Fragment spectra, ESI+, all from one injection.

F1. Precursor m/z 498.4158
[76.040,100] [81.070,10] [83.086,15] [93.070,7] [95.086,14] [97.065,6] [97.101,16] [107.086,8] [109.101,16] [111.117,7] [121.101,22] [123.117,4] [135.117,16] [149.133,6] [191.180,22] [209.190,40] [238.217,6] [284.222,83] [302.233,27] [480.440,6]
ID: The ion is C29H56NO5+. (p = 1.00). RT 12.5 min.
Annotated peaks: 76.040 C2H6NO2+ | 81.070 C6H9+ | 83.086 C6H11+ | 93.070 C7H9+ | 95.086 C7H11+ | 97.065 C6H9O+ | 97.101 C7H13+ | 107.086 C8H11+ | 109.101 C8H13+ | 111.117 C8H15+ | 121.101 C9H13+ | 123.117 C9H15+ | 135.117 C10H15+ | 149.133 C11H17+ | 191.180 C14H23+ | 209.190 C14H25O+ | 238.217 C15H28NO+ | 284.222 C16H30NO3+ | 302.233 C16H32NO4+

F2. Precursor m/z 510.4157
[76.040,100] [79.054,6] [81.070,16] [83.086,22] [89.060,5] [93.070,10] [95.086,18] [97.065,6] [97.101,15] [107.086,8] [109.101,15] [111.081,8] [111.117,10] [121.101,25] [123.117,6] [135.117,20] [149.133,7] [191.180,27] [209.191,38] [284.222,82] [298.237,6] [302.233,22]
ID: The ion is C30H56NO5+. (p = 1.00). RT 12.5 min.
Annotated peaks: 76.040 C2H6NO2+ | 79.054 C6H7+ | 81.070 C6H9+ | 83.086 C6H11+ | 93.070 C7H9+ | 95.086 C7H11+ | 97.065 C6H9O+ | 97.101 C7H13+ | 107.086 C8H11+ | 109.101 C8H13+ | 111.081 C7H11O+ | 111.117 C8H15+ | 121.101 C9H13+ | 123.117 C9H15+ | 135.117 C10H15+ | 149.133 C11H17+ | 191.180 C14H23+ | 209.191 C14H25O+ | 284.222 C16H30NO3+ | 302.233 C16H32NO4+

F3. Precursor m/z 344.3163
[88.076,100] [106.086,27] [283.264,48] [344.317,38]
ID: C20H42NO3+; most likely C20H41NO3 as [M+H]+. No structure assigned. (p = 0.98). RT 12.5 min.
Ranked candidates for C20H41NO3 [M+H]+: N,N-bis(2-hydroxyethyl)hexadecanamide, CCCCCCCCCCCCCCCC(=O)N(CCO)CCO: 22% | 2-(2-hydroxyethylamino)ethyl hexadecanoate, CCCCCCCCCCCCCCCC(=O)OCCNCCO (in silico): 4% | not listed: 74%
Annotated peaks: 88.076 C4H10NO+ | 106.086 C4H12NO2+ | 283.264 C18H35O2+ | 344.317 C20H42NO3+ (precursor)

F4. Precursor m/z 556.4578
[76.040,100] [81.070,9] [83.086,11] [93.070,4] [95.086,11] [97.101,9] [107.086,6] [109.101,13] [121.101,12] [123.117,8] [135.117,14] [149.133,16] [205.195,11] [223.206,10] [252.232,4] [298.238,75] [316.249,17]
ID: The ion is C32H62NO6+. (p = 1.00). RT 12.5 min.
Annotated peaks: 76.040 C2H6NO2+ | 81.070 C6H9+ | 83.086 C6H11+ | 93.070 C7H9+ | 95.086 C7H11+ | 97.101 C7H13+ | 107.086 C8H11+ | 109.101 C8H13+ | 121.101 C9H13+ | 123.117 C9H15+ | 135.117 C10H15+ | 149.133 C11H17+ | 205.195 C15H25+ | 223.206 C15H27O+ | 252.232 C16H30NO+ | 298.238 C17H32NO3+ | 316.249 C17H34NO4+

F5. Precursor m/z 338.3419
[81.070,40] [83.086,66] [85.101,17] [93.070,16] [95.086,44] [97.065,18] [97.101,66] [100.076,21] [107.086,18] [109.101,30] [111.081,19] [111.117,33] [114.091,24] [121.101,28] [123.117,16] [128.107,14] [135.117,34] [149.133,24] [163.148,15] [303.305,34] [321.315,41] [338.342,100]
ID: The ion is C22H44NO+. Likely class: Fatty Acyls. Possibly formed in the source. (p = 1.00). RT 12.6 min.
Annotated peaks: 81.070 C6H9+ | 83.086 C6H11+ | 85.101 C6H13+ | 93.070 C7H9+ | 95.086 C7H11+ | 97.065 C6H9O+ | 97.101 C7H13+ | 100.076 C5H10NO+ | 107.086 C8H11+ | 109.101 C8H13+ | 111.081 C7H11O+ | 111.117 C8H15+ | 114.091 C6H12NO+ | 121.101 C9H13+ | 123.117 C9H15+ | 128.107 C7H14NO+ | 135.117 C10H15+ | 149.133 C11H17+ | 163.148 C12H19+ | 303.305 C22H39+ | 321.315 C22H41O+ | 338.342 C22H44NO+ (precursor)

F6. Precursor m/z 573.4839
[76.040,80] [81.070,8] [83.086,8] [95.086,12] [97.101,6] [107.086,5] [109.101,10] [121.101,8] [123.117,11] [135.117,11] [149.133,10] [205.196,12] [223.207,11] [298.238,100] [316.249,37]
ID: The ion is C32H65N2O6+. Likely class: Carboxylic acids and derivatives. (p = 0.99). RT 12.6 min.
Annotated peaks: 76.040 C2H6NO2+ | 81.070 C6H9+ | 83.086 C6H11+ | 95.086 C7H11+ | 97.101 C7H13+ | 107.086 C8H11+ | 109.101 C8H13+ | 121.101 C9H13+ | 123.117 C9H15+ | 135.117 C10H15+ | 149.133 C11H17+ | 205.196 C15H25+ | 223.207 C15H27O+ | 298.238 C17H32NO3+ | 316.249 C17H34NO4+

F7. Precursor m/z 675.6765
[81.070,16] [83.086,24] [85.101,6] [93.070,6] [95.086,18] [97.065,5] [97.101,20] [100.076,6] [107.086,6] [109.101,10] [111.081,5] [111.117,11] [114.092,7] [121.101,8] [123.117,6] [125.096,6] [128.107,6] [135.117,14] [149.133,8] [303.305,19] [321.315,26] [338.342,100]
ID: The ion is C44H87N2O2+. (p = 0.99). RT 12.6 min.
Annotated peaks: 81.070 C6H9+ | 83.086 C6H11+ | 85.101 C6H13+ | 93.070 C7H9+ | 95.086 C7H11+ | 97.065 C6H9O+ | 97.101 C7H13+ | 100.076 C5H10NO+ | 107.086 C8H11+ | 109.101 C8H13+ | 111.081 C7H11O+ | 111.117 C8H15+ | 114.092 C6H12NO+ | 121.101 C9H13+ | 123.117 C9H15+ | 125.096 C8H13O+ | 128.107 C7H14NO+ | 135.117 C10H15+ | 149.133 C11H17+ | 303.305 C22H39+ | 321.315 C22H41O+ | 338.342 C22H44NO+

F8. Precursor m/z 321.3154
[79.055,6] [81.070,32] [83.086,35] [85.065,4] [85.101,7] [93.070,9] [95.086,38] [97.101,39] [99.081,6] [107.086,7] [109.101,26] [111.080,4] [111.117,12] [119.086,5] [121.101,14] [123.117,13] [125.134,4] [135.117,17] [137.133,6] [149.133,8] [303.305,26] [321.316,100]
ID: The ion is C22H41O+. Likely class: Fatty Acyls. Possibly formed in the source. (p = 1.00). RT 12.6 min.
Annotated peaks: 79.055 C6H7+ | 81.070 C6H9+ | 83.086 C6H11+ | 85.065 C5H9O+ | 85.101 C6H13+ | 93.070 C7H9+ | 95.086 C7H11+ | 97.101 C7H13+ | 99.081 C6H11O+ | 107.086 C8H11+ | 109.101 C8H13+ | 111.080 C7H11O+ | 111.117 C8H15+ | 119.086 C9H11+ | 121.101 C9H13+ | 123.117 C9H15+ | 125.134 C9H17+ | 135.117 C10H15+ | 137.133 C10H17+ | 149.133 C11H17+ | 303.305 C22H39+ | 321.316 C22H41O+ (precursor)

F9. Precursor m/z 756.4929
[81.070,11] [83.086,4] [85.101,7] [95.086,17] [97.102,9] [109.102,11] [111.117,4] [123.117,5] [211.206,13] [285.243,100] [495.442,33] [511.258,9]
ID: Level 3: SQDG 14:0_14:0 | C37H70O12S | [M+NH4]+. RT 12.7 min.
Annotated peaks: 81.070 C6H9+ | 83.086 C6H11+ | 85.101 C6H13+ | 95.086 C7H11+ | 97.102 C7H13+ | 109.102 C8H13+ | 111.117 C8H15+ | 123.117 C9H15+ | 211.206 C14H27O+ | 285.243 C17H33O3+ | 495.442 C31H59O4+ | 511.258 C23H43O10S+

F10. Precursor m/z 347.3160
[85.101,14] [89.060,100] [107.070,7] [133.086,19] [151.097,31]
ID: The ion is C20H43O4+. (p = 1.00). RT 12.7 min.
Annotated peaks: 85.101 C6H13+ | 107.070 C4H11O3+ | 151.097 C6H15O4+

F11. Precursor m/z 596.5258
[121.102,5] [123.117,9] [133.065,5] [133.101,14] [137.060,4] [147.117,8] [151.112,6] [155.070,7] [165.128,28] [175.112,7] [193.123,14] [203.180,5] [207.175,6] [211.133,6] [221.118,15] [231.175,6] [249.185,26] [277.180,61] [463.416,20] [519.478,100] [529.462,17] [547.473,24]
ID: C36H70NO5+; most likely C36H66O5 as [M+NH4]+. No structure assigned. (p = 0.98). RT 12.7 min.
Annotated peaks: 121.102 C9H13+ | 123.117 C9H15+ | 133.065 C9H9O+ | 133.101 C10H13+ | 137.060 C8H9O2+ | 147.117 C11H15+ | 151.112 C10H15O+ | 155.070 C8H11O3+ | 165.128 C11H17O+ | 175.112 C12H15O+ | 193.123 C12H17O2+ | 203.180 C15H23+ | 207.175 C14H23O+ | 211.133 C12H19O3+ | 221.118 C13H17O3+ | 231.175 C16H23O+ | 249.185 C16H25O2+ | 277.180 C17H25O3+ | 463.416 C30H55O3+ | 519.478 C34H63O3+ | 529.462 C35H61O3+ | 547.473 C35H63O4+

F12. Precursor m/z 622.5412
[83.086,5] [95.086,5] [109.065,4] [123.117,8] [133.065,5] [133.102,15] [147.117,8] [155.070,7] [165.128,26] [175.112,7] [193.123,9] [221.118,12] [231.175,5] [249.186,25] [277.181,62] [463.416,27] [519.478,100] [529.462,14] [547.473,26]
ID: Tentative composition C38H72NO5+. (p = 0.78). RT 12.8 min.
Annotated peaks: 83.086 C6H11+ | 95.086 C7H11+ | 109.065 C7H9O+ | 123.117 C9H15+ | 133.065 C9H9O+ | 133.102 C10H13+ | 147.117 C11H15+ | 155.070 C8H11O3+ | 165.128 C11H17O+ | 175.112 C12H15O+ | 193.123 C12H17O2+ | 221.118 C13H17O3+ | 231.175 C16H23O+ | 249.186 C16H25O2+ | 277.181 C17H25O3+ | 463.416 C30H55O3+ | 519.478 C34H63O3+ | 529.462 C35H61O3+ | 547.473 C35H63O4+

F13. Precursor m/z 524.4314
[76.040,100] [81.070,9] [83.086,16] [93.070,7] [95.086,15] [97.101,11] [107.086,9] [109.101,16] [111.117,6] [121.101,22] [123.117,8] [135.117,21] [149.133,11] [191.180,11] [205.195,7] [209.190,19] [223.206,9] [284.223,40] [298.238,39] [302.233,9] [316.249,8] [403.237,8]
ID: The ion is C31H58NO5+. (p = 1.00). RT 12.8 min.
Annotated peaks: 76.040 C2H6NO2+ | 81.070 C6H9+ | 83.086 C6H11+ | 93.070 C7H9+ | 95.086 C7H11+ | 97.101 C7H13+ | 107.086 C8H11+ | 109.101 C8H13+ | 111.117 C8H15+ | 121.101 C9H13+ | 123.117 C9H15+ | 135.117 C10H15+ | 149.133 C11H17+ | 191.180 C14H23+ | 205.195 C15H25+ | 209.190 C14H25O+ | 223.206 C15H27O+ | 284.223 C16H30NO3+ | 298.238 C17H32NO3+ | 302.233 C16H32NO4+ | 316.249 C17H34NO4+

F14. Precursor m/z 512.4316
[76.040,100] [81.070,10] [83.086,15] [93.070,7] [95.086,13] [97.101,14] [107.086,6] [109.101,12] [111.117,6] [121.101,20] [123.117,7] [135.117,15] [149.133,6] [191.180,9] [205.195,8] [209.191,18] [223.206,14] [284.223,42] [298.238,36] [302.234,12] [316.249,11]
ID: The ion is C30H58NO5+. (p = 1.00). RT 13.0 min.
Annotated peaks: 76.040 C2H6NO2+ | 81.070 C6H9+ | 83.086 C6H11+ | 93.070 C7H9+ | 95.086 C7H11+ | 97.101 C7H13+ | 107.086 C8H11+ | 109.101 C8H13+ | 111.117 C8H15+ | 121.101 C9H13+ | 123.117 C9H15+ | 135.117 C10H15+ | 149.133 C11H17+ | 191.180 C14H23+ | 205.195 C15H25+ | 209.191 C14H25O+ | 223.206 C15H27O+ | 284.223 C16H30NO3+ | 298.238 C17H32NO3+ | 302.234 C16H32NO4+ | 316.249 C17H34NO4+

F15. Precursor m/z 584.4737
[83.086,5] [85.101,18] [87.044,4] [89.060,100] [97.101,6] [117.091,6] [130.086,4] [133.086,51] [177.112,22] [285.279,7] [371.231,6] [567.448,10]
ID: The ion is C30H66NO9+. (p = 1.00). RT 13.1 min.
Annotated peaks: 83.086 C6H11+ | 85.101 C6H13+ | 87.044 C4H7O2+ | 89.060 C4H9O2+ | 97.101 C7H13+ | 117.091 C6H13O2+ | 133.086 C6H13O3+ | 177.112 C8H17O4+ | 285.279 C18H37O2+ | 567.448 C30H63O9+

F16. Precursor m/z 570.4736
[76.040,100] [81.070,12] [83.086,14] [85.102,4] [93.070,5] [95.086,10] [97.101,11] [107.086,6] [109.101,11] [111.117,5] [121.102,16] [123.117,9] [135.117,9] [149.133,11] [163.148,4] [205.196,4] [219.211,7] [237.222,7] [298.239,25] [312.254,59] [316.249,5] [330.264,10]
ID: Tentative composition C33H64NO6+. (p = 0.80). RT 13.1 min.
Annotated peaks: 76.040 C2H6NO2+ | 81.070 C6H9+ | 83.086 C6H11+ | 85.102 C6H13+ | 93.070 C7H9+ | 95.086 C7H11+ | 97.101 C7H13+ | 107.086 C8H11+ | 109.101 C8H13+ | 111.117 C8H15+ | 121.102 C9H13+ | 123.117 C9H15+ | 135.117 C10H15+ | 149.133 C11H17+ | 163.148 C12H19+ | 205.196 C15H25+ | 219.211 C16H27+ | 237.222 C16H29O+ | 298.239 C17H32NO3+ | 312.254 C18H34NO3+ | 316.249 C17H34NO4+ | 330.264 C18H36NO4+

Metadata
Source given for the study: environmental samples
Instrument: Q Exactive
Sample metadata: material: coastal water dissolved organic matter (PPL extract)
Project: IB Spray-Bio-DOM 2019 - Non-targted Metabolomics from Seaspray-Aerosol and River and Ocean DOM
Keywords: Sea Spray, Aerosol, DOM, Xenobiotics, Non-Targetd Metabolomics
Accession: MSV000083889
